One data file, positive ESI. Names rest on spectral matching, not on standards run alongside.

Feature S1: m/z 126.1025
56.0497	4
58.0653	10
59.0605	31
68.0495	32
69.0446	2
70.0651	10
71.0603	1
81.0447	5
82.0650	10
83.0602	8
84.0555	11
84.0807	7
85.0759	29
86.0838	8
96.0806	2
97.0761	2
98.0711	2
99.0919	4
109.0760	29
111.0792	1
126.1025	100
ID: The ion is C6H12N3+. Retention time: 62 s.
Peak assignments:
56.0497 C3H6N+
58.0653 C3H8N+
59.0605 C2H7N2+
68.0495 C4H6N+
69.0446 C3H5N2+
70.0651 C4H8N+
71.0603 C3H7N2+
81.0447 C4H5N2+
82.0650 C5H8N+
83.0602 C4H7N2+
84.0555 C3H6N3+
84.0807 C5H10N+
85.0759 C4H9N2+
97.0761 C5H9N2+
98.0711 C4H8N3+
99.0919 C5H11N2+
109.0760 C6H9N2+
126.1025 C6H12N3+ precursor

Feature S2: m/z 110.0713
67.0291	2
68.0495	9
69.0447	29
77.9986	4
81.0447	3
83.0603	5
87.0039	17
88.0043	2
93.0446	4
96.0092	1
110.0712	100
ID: The ion is C5H8N3+. Retention time: 62 s.
Peak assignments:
67.0291 C3H3N2+
68.0495 C4H6N+
69.0447 C3H5N2+
81.0447 C4H5N2+
83.0603 C4H7N2+
93.0446 C5H5N2+
110.0712 C5H8N3+ precursor

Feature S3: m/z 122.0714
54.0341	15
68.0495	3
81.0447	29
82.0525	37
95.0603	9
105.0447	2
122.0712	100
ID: The ion is C6H8N3+. Retention time: 62 s.
Peak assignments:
54.0341 C3H4N+
68.0495 C4H6N+
81.0447 C4H5N2+
95.0603 C5H7N2+
105.0447 C6H5N2+
122.0712 C6H8N3+ precursor

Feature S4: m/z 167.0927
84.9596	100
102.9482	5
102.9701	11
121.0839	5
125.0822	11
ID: Unassigned. Retention time: 62 s.

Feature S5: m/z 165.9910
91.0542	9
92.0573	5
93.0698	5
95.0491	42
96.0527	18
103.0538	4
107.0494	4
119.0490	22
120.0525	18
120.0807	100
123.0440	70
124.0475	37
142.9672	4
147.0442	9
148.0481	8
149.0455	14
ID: Unassigned. Retention time: 63 s.

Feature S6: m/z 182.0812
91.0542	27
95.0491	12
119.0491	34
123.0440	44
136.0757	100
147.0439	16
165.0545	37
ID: Putatively Tyrosine (C9H11NO3, [M+H]+): NC(Cc1ccc(O)cc1)C(=O)O. Retention time: 64 s.
Peak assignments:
91.0542 C7H7+
95.0491 C6H7O+
119.0491 C8H7O+
123.0440 C7H7O2+
136.0757 C8H10NO+

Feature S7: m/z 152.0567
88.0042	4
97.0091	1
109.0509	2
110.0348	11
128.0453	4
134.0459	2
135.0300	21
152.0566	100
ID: Neutral formula C5H5N5O ([M+H]+); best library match guanine, SMILES Nc1nc(O)c2[nH]cnc2n1. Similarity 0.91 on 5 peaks. Retention time: 65 s.
Peak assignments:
109.0509 C4H5N4+
110.0348 C4H4N3O+
152.0566 C5H6N5O+ precursor

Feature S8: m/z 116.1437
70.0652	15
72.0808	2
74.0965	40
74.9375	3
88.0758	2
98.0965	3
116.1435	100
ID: Ion C7H18N+, likely [M+H]+ of C7H17N; structure open. Retention time: 79 s.
Candidates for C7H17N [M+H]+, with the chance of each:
N,N-diethylpropan-2-amine, CCN(CC)C(C)C 0.09
N-methyl-N-propan-2-ylpropan-2-amine, CC(C)N(C)C(C)C 0.08
CCCN(CC)CC 0.06
methanidyl(dipropyl)azanium, [CH2-][NH+](CCC)CCC 0.04
other 0.73
Peak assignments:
72.0808 C4H10N+
74.0965 C4H12N+
116.1435 C7H18N+ precursor

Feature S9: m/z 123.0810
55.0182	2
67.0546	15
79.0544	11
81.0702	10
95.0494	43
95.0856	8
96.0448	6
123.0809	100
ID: Ion C8H11O+, likely [M+H]+ of C8H10O; structure open. Retention time: 89 s.
Candidates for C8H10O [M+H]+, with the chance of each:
4-Ethylphenol, CCc1ccc(O)cc1 0.33
2-Ethylphenol, CCc1ccccc1O 0.05
3-Ethylphenol, CCc1cccc(O)c1 0.05
other 0.57
Peak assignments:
55.0182 C3H3O+
67.0546 C5H7+
79.0544 C6H7+
81.0702 C6H9+
95.0494 C6H7O+
95.0856 C7H11+
123.0809 C8H11O+ precursor

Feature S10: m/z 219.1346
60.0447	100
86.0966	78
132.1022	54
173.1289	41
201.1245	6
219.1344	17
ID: [M+H]+, C9H18N2O4, CC(C)CC(NC(=O)C(N)CO)C(=O)O, Serylleucine [level 2] Stereochemistry is not determined. Retention time: 110 s.
Peak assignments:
60.0447 C2H6NO+
86.0966 C5H12N+
132.1022 C6H14NO2+
173.1289 C8H17N2O2+
201.1245 C9H17N2O3+
219.1344 C9H19N2O4+ precursor

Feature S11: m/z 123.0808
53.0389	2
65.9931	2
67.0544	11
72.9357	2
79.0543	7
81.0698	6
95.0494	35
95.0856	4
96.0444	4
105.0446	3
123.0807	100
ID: The ion is C8H11O+. Retention time: 118 s.
Peak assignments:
53.0389 C4H5+
67.0544 C5H7+
79.0543 C6H7+
81.0698 C6H9+
95.0494 C6H7O+
95.0856 C7H11+
123.0807 C8H11O+ precursor

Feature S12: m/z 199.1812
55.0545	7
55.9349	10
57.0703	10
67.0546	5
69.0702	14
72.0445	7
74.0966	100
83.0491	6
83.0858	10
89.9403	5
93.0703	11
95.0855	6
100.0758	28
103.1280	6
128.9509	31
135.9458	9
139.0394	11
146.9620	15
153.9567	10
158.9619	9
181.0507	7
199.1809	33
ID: Ion C11H23N2O+, likely [M+H]+ of C11H22N2O; structure open. Retention time: 120 s.
Candidates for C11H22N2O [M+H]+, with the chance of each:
3-cyclohexyl-1,1-diethylurea, CCN(CC)C(=O)NC1CCCCC1 0.31
other 0.69
Peak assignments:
55.0545 C4H7+
57.0703 C4H9+
67.0546 C5H7+
69.0702 C5H9+
72.0445 C3H6NO+
74.0966 C4H12N+
83.0491 C5H7O+
83.0858 C6H11+
93.0703 C7H9+
95.0855 C7H11+
100.0758 C5H10NO+
199.1809 C11H23N2O+ precursor

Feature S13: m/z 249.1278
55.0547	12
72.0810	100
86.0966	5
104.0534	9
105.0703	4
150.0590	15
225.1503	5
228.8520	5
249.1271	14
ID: [M+H]+ of C10H20N2O3S; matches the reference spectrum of CSCCC(NC(=O)C(N)C(C)C)C(=O)O. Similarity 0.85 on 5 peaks. Retention time: 125 s.
Peak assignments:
55.0547 C4H7+
72.0810 C4H10N+ valine immonium
86.0966 C5H12N+
104.0534 C4H10NS+
150.0590 C5H12NO2S+ from *NC(CCSC)C(=O)O
249.1271 C10H21N2O3S+ precursor

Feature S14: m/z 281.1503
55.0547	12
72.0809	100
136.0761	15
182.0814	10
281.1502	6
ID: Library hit: Val-Tyr; C14H20N2O4; [M+H]+; CC(C)C(N)C(=O)NC(Cc1ccc(O)cc1)C(=O)O. No standard was run, so an isomer is possible. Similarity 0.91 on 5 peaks. Retention time: 127 s.
Peak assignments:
55.0547 C4H7+
72.0809 C4H10N+ valine immonium
136.0761 C8H10NO+ tyrosine immonium
182.0814 C9H12NO3+ from *NC(Cc1ccc(O)cc1)C(=O)O
281.1502 C14H21N2O4+ precursor

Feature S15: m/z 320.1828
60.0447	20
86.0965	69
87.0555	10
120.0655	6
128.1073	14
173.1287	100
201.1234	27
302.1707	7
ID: Ion C13H26N3O6+, likely [M+H]+ of C13H25N3O6; structure open. Retention time: 131 s.
Candidates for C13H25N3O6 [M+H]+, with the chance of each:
Ser-Ile-Thr, CCC(C)C(NC(=O)C(N)CO)C(=O)NC(C(=O)O)C(C)O 0.43
Ser-Leu-Thr, CC(C)CC(NC(=O)C(N)CO)C(=O)NC(C(=O)O)C(C)O 0.07
other 0.50
Peak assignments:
60.0447 C2H6NO+
86.0965 C5H12N+
87.0555 C3H7N2O+
120.0655 C4H10NO3+
128.1073 C7H14NO+
173.1287 C8H17N2O2+

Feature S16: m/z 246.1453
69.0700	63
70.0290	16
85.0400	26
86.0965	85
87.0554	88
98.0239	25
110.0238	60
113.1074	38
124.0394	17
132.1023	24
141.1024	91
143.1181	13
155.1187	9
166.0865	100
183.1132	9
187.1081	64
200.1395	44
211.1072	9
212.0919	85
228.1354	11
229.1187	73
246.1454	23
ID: Ion C10H20N3O4+, likely [M+H]+ of C10H19N3O4; structure open. Retention time: 132 s.
Candidates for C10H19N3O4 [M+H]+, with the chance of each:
Asparaginyl-Isoleucine, CCC(C)C(NC(=O)C(N)CC(N)=O)C(=O)O 0.18
Asn-Leu, CC(C)CC(NC(=O)C(N)CC(N)=O)C(=O)O 0.04
other 0.78
Peak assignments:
69.0700 C5H9+
70.0290 C3H4NO+
85.0400 C3H5N2O+
86.0965 C5H12N+
87.0554 C3H7N2O+
98.0239 C4H4NO2+
110.0238 C5H4NO2+
113.1074 C6H13N2+
124.0394 C6H6NO2+
132.1023 C6H14NO2+
141.1024 C7H13N2O+
143.1181 C7H15N2O+
155.1187 C8H15N2O+
166.0865 C9H12NO2+
183.1132 C9H15N2O2+
187.1081 C8H15N2O3+
228.1354 C10H18N3O3+
229.1187 C10H17N2O4+
246.1454 C10H20N3O4+ precursor

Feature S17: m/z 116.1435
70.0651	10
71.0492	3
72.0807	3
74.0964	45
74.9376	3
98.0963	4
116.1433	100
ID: Ion C7H18N+, likely [M+H]+ of C7H17N; structure open. Retention time: 134 s.
Candidates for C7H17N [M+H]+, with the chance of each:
N,N-diethylpropan-2-amine, CCN(CC)C(C)C 0.09
N-methyl-N-propan-2-ylpropan-2-amine, CC(C)N(C)C(C)C 0.08
CCCN(CC)CC 0.06
methanidyl(dipropyl)azanium, [CH2-][NH+](CCC)CCC 0.04
other 0.73
Peak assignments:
72.0807 C4H10N+
74.0964 C4H12N+
116.1433 C7H18N+ precursor

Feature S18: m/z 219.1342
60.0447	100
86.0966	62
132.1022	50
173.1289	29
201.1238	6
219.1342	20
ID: Serylleucine, C9H18N2O4, [M+H]+, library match (level 2). SMILES CC(C)CC(NC(=O)C(N)CO)C(=O)O A positional isomer or stereoisomer could give the same spectrum. Retention time: 138 s.
Peak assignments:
60.0447 C2H6NO+
86.0966 C5H12N+
132.1022 C6H14NO2+
173.1289 C8H17N2O2+
201.1238 C9H17N2O3+
219.1342 C9H19N2O4+ precursor

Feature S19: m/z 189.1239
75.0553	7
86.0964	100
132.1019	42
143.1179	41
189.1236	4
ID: Ion C8H17N2O3+, likely [M+H]+ of C8H16N2O3; structure open. Class: Carboxylic acids and derivatives. Retention time: 139 s.
Candidates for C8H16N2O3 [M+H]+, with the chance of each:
Gly-Ile, CCC(C)C(NC(=O)CN)C(=O)O 0.16
Gly-Leu, CC(C)CC(NC(=O)CN)C(=O)O 0.12
other 0.72
Peak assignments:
75.0553 C2H7N2O+
86.0964 C5H12N+
132.1019 C6H14NO2+
189.1236 C8H17N2O3+ precursor

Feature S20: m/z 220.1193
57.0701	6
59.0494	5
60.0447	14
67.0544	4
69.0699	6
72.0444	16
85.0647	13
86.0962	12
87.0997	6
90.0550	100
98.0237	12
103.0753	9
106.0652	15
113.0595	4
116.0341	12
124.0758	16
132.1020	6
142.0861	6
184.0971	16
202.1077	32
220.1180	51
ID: Level 2: pantothenic acid | C9H17NO5 | [M+H]+ | CC(C)(CO)C(O)C(=O)NCCC(=O)O. Retention time: 147 s.
Peak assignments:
57.0701 C4H9+
59.0494 C3H7O+
67.0544 C5H7+
69.0699 C5H9+
72.0444 C3H6NO+
85.0647 C5H9O+
86.0962 C5H12N+
90.0550 C3H8NO2+
98.0237 C4H4NO2+
103.0753 C5H11O2+ from *C(O)C(C)(C)CO
113.0595 C6H9O2+
116.0341 C4H6NO3+ from *C(=O)NCCC(=O)O
124.0758 C7H10NO+
184.0971 C9H14NO3+
202.1077 C9H16NO4+
220.1180 C9H18NO5+ precursor

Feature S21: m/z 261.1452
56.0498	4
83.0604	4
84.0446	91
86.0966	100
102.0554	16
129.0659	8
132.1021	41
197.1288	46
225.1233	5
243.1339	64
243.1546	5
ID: Ion C11H21N2O5+, likely [M+H]+ of C11H20N2O5; structure open. Class: Carboxylic acids and derivatives. Retention time: 152 s.
Candidates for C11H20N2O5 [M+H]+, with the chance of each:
glutamylisoleucine, CCC(C)C(NC(=O)C(N)CCC(=O)O)C(=O)O 0.43
Glu-Leu, CC(C)CC(NC(=O)C(N)CCC(=O)O)C(=O)O 0.03
gamma-Glu-Ile, CCC(C)C(NC(=O)CCC(N)C(=O)O)C(=O)O 0.03
other 0.51
Peak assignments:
56.0498 C3H6N+
83.0604 C4H7N2+
84.0446 C4H6NO+
86.0966 C5H12N+
102.0554 C4H8NO2+
129.0659 C5H9N2O2+
132.1021 C6H14NO2+
197.1288 C10H17N2O2+

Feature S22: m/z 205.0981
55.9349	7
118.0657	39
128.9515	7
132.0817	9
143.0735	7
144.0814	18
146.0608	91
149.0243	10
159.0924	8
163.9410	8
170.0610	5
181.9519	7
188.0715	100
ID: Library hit: Tryptophan; C11H12N2O2; [M+H]+; NC(Cc1c[nH]c2ccccc12)C(=O)O. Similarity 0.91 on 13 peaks. Retention time: 165 s.
Peak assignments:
118.0657 C8H8N+ from *c1c[nH]c2ccccc12
132.0817 C9H10N+ from *Cc1c[nH]c2ccccc12
144.0814 C10H10N+
146.0608 C9H8NO+
159.0924 C10H11N2+ tryptophan immonium
170.0610 C11H8NO+
188.0715 C11H10NO2+

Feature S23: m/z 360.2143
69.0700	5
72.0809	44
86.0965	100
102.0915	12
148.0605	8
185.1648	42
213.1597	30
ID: Ion C16H30N3O6+, likely [M+H]+ of C16H29N3O6; structure open. Retention time: 179 s.
Candidates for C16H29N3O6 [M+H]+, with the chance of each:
Ile-Val-Glu, CCC(C)C(N)C(=O)NC(C(=O)NC(CCC(=O)O)C(=O)O)C(C)C 0.48
Leu-Val-Glu, CC(C)CC(N)C(=O)NC(C(=O)NC(CCC(=O)O)C(=O)O)C(C)C 0.06
Val-Ile-Glu, CCC(C)C(NC(=O)C(N)C(C)C)C(=O)NC(CCC(=O)O)C(=O)O 0.04
other 0.42
Peak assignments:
69.0700 C5H9+
72.0809 C4H10N+
86.0965 C5H12N+
102.0915 C5H12NO+
148.0605 C5H10NO4+

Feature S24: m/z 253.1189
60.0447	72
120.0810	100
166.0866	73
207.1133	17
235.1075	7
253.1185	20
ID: [M+H]+ of C12H16N2O4. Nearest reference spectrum Ser-phe, c1cccc(CC(NC(=O)C(N)CO)C(=O)O)c1; the fit is partial, so an isomer is as likely. Retention time: 181 s.
Peak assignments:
60.0447 C2H6NO+
120.0810 C8H10N+
166.0866 C9H12NO2+
207.1133 C11H15N2O2+
253.1185 C12H17N2O4+ precursor

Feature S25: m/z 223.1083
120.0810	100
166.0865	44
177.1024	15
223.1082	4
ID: Neutral formula C11H14N2O3 ([M+H]+); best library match Glycyl-L-phenylalanine, SMILES NCC(=O)NC(Cc1ccccc1)C(=O)O. Retention time: 191 s.
Peak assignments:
120.0810 C8H10N+ phenylalanine immonium
166.0865 C9H12NO2+ from *NC(Cc1ccccc1)C(=O)O
177.1024 C10H13N2O+
223.1082 C11H15N2O3+ precursor

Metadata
Species: Mus musculus
Mass spectrometer: Q Exactive
Data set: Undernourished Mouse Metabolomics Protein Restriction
